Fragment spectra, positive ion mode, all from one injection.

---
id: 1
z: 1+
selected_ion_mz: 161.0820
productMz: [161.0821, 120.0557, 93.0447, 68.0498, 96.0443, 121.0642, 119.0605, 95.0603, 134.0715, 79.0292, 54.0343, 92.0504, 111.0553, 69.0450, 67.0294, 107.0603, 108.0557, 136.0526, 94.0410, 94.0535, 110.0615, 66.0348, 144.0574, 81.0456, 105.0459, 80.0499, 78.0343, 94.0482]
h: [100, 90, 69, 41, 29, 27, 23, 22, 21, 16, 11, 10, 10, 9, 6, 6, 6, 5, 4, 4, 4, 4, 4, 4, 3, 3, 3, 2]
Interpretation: Ion formula C8H9N4+; adduct and structure open. Retention 0.0 min.
Fragment ions: 54.0343: C3H4N+ loss of C5H5N3 | 66.0348: C4H4N+ loss of C4H5N3 | 67.0294: C3H3N2+ loss of C5H6N2 | 68.0498: C4H6N+ loss of C4H3N3 | 69.0450: C3H5N2+ loss of C5H4N2 | 79.0292: C4H3N2+ loss of C4H6N2 | 92.0504: C6H6N+ loss of C2H3N3 | 93.0447: C5H5N2+ loss of C3H4N2 | 94.0410: C4H4N3+ loss of C4H5N | 95.0603: C5H7N2+ loss of C3H2N2 | 107.0603: C6H7N2+ loss of C2H2N2 | 108.0557: C5H6N3+ loss of C3H3N | 119.0605: C7H7N2+ loss of CH2N2 | 120.0557: C6H6N3+ loss of C2H3N | 121.0642: C6H7N3+• | 134.0715: C7H8N3+ loss of HCN | 161.0821: C8H9N4+ precursor

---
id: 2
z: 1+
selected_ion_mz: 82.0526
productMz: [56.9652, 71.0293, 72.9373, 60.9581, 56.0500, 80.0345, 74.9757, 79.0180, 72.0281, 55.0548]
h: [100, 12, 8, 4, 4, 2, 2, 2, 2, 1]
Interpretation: No confident match or formula. Retention 0.1 min.

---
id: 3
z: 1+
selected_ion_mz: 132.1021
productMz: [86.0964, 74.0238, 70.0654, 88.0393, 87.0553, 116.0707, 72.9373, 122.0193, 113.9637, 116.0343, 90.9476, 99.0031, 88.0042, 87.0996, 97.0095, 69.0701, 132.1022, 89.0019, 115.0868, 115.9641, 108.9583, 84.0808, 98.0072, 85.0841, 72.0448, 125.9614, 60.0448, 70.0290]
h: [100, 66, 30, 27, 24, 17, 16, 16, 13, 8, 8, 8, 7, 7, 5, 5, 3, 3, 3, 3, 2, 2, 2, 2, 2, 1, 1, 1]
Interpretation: Ion formula C6H14NO2+; adduct and structure open. May be an in-source fragment. Retention 0.3 min.
Fragment ions: 69.0701: C5H9+ loss of CH5NO2 | 70.0654: C4H8N+ loss of C2H6O2 | 74.0238: C2H4NO2+ loss of C4H10 | 86.0964: C5H12N+ loss of CH2O2 | 88.0393: C3H6NO2+ loss of C3H8 | 116.0707: C5H10NO2+ loss of CH4 | 132.1022: C6H14NO2+ precursor

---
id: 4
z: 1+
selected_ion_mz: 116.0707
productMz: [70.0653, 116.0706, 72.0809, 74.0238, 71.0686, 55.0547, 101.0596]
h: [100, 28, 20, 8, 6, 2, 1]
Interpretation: Ion formula C5H10NO2+; adduct and structure open. Likely class: Carboxylic acids and derivatives. May be an in-source fragment. Retention 0.3 min.
Fragment ions: 70.0653: C4H8N+ loss of CH2O2 | 72.0809: C4H10N+ loss of CO2 | 74.0238: C2H4NO2+ loss of C3H6 | 116.0706: C5H10NO2+ precursor

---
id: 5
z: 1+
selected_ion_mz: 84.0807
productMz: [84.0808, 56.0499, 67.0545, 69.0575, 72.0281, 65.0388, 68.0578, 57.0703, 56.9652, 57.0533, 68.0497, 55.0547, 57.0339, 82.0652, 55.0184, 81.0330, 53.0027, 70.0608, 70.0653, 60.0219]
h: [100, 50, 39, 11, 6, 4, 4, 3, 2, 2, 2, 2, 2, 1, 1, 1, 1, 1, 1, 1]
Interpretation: Ion formula C5H10N+; adduct and structure open. Retention 0.3 min.
Fragment ions: 56.0499: C3H6N+ loss of C2H4 | 57.0703: C4H9+ loss of HCN | 67.0545: C5H7+ loss of NH3 | 84.0808: C5H10N+ precursor

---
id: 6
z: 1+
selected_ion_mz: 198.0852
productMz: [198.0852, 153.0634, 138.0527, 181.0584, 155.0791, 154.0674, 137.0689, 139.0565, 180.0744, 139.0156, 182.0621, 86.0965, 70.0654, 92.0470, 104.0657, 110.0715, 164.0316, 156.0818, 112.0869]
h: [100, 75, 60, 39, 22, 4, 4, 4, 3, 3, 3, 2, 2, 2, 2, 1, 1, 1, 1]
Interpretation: Putatively Citrulline (C6H13N3O3, [M+Na]+): NC(=O)NCCCC(N)C(=O)O Regioisomers cannot be ruled out by MS2. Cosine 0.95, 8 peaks. Retention 0.3 min.
Fragment ions: 92.0470: C4H7NNa+ loss of C2H6N2O3 | 137.0689: C5H10N2NaO+ loss of CH3NO2 | 138.0527: C5H9NNaO2+ loss of CH4N2O | 153.0634: C5H10N2NaO2+ loss of CH3NO | 155.0791: C5H12N2NaO2+ loss of HNCO | 180.0744: C6H11N3NaO2+ loss of H2O | 181.0584: C6H10N2NaO3+ loss of NH3 | 198.0852: C6H13N3NaO3+ precursor

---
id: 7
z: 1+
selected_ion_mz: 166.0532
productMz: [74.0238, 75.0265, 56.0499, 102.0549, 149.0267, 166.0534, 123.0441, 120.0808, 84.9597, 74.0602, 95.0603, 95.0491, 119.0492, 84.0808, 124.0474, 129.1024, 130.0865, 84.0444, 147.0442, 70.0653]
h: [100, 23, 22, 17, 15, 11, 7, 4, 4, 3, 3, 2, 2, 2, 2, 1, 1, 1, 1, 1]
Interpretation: [M+H]+ of Methionine sulfoxide (C5H11NO3S); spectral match. CS(=O)CCC(N)C(=O)O. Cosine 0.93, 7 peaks. Retention 0.3 min.
Fragment ions: 56.0499: C3H6N+ loss of C2H6O3S | 74.0238: C2H4NO2+ loss of C3H8OS | 74.0602: C3H8NO+ loss of C2H4O2S | 84.0444: C4H6NO+ loss of CH6O2S | 102.0549: C4H8NO2+ loss of CH4OS | 149.0267: C5H9O3S+ loss of NH3 | 166.0534: C5H12NO3S+ precursor

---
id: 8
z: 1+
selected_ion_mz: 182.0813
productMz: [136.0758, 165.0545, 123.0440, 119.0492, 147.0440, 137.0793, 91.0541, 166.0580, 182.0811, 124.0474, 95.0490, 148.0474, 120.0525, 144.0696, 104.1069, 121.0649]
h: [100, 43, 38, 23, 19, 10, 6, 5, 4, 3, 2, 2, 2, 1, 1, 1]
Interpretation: Tyrosine, C9H11NO3, [M+H]+, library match (level 2). SMILES NC(Cc1ccc(O)cc1)C(=O)O. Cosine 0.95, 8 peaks. Retention 0.3 min.
Fragment ions: 91.0541: C7H7+ loss of C2H5NO3 | 95.0490: C6H7O+ loss of C3H5NO2 | 119.0492: C8H7O+ loss of CH5NO2 | 121.0649: C8H9O+ loss of CH3NO2 | 123.0440: C7H7O2+ loss of C2H5NO | 136.0758: C8H10NO+ loss of CH2O2 | 147.0440: C9H7O2+ loss of H2O + NH3 | 165.0545: C9H9O3+ loss of NH3 | 182.0811: C9H12NO3+ precursor

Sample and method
Source: Mus musculus
Acquired on: Q-Exactive
Preparation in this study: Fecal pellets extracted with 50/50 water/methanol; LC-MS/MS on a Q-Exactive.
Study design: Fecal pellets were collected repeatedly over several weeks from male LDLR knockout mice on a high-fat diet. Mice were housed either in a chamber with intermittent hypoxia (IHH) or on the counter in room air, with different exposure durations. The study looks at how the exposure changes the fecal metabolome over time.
Sample: setting: In chamber; extract: 50/50 water/methanol; genotype: LDLR knockout; latitude and longitude as deposited: 32.84 N, 117.26 W; cage: 2; medium: high-fat diet; time: collection 7; material: feces; treatment: intermittent hypoxia (IHH); dose: 8 weeks
Title: Mouse Fecal Metabolites
MassIVE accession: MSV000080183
